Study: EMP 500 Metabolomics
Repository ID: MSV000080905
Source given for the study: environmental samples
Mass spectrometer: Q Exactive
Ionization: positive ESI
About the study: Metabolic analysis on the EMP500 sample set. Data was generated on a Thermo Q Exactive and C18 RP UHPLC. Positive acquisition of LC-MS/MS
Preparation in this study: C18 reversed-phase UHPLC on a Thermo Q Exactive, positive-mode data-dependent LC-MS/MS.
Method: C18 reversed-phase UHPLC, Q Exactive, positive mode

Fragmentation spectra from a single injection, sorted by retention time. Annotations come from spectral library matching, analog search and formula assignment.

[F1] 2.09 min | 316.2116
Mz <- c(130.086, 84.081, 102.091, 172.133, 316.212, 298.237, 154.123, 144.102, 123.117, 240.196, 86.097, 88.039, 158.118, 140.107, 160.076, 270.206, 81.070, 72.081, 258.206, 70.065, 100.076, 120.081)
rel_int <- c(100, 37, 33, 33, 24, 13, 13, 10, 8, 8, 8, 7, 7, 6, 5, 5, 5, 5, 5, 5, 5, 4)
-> Ion C16H30NO5+, likely [M+H]+ of C16H29NO5; structure open. (p = 0.84).
Peak formulas, by exact mass: 70.065 = C4H8N+; 72.081 = C4H10N+; 81.070 = C6H9+; 84.081 = C5H10N+; 86.097 = C5H12N+; 88.039 = C3H6NO2+; 100.076 = C5H10NO+; 102.091 = C5H12NO+; 120.081 = C8H10N+ (loss of C8H20O5); 123.117 = C9H15+ (loss of C7H15NO5); 130.086 = C6H12NO2+ (loss of C10H18O3); 140.107 = C8H14NO+ (loss of C8H16O4); 144.102 = C7H14NO2+ (loss of C9H16O3); 154.123 = C9H16NO+ (loss of C7H14O4); 158.118 = C8H16NO2+ (loss of C8H14O3); 160.076 = C10H10NO+ (loss of C6H20O4); 172.133 = C9H18NO2+ (loss of C7H12O3); 240.196 = C14H26NO2+ (loss of C2H4O3); 258.206 = C14H28NO3+ (loss of C2H2O2); 270.206 = C15H28NO3+ (loss of CH2O2); 316.212 = C16H30NO5+ precursor

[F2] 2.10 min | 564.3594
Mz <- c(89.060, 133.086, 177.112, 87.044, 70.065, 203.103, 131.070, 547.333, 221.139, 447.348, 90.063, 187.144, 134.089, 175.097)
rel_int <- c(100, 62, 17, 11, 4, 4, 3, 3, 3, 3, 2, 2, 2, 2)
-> C24H50O13, [M+NH4]+: dodecaethylene glycol or an isomer (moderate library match). OCCOCCOCCOCCOCCOCCOCCOCCOCCOCCOCCOCCO.
Peak formulas, by exact mass: 87.044 = C4H7O2+; 89.060 = C4H9O2+; 131.070 = C6H11O3+; 133.086 = C6H13O3+; 175.097 = C8H15O4+; 177.112 = C8H17O4+; 221.139 = C10H21O5+; 547.333 = C24H51O13+ (loss of NH3)

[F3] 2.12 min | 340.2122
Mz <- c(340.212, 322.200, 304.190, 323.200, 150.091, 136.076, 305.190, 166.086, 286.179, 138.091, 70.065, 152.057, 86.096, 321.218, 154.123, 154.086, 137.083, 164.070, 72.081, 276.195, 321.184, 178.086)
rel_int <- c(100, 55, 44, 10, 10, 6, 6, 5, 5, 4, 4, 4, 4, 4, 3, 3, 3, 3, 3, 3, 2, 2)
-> Composition C18H30NO5+; not identified further. (p = 0.99).
Peak formulas, by exact mass: 70.065 = C4H8N+; 72.081 = C4H10N+; 86.096 = C5H12N+; 136.076 = C8H10NO+; 138.091 = C8H12NO+; 150.091 = C9H12NO+ (loss of C9H18O4); 154.086 = C8H12NO2+ (loss of C10H18O3); 154.123 = C9H16NO+ (loss of C9H14O4); 164.070 = C9H10NO2+ (loss of C9H20O3); 166.086 = C9H12NO2+ (loss of C9H18O3); 178.086 = C10H12NO2+ (loss of C8H18O3); 276.195 = C17H26NO2+ (loss of CH2O2 + H2O); 286.179 = C18H24NO2+ (loss of 3 H2O); 304.190 = C18H26NO3+ (loss of 2 H2O); 322.200 = C18H28NO4+ (loss of H2O); 340.212 = C18H30NO5+ precursor
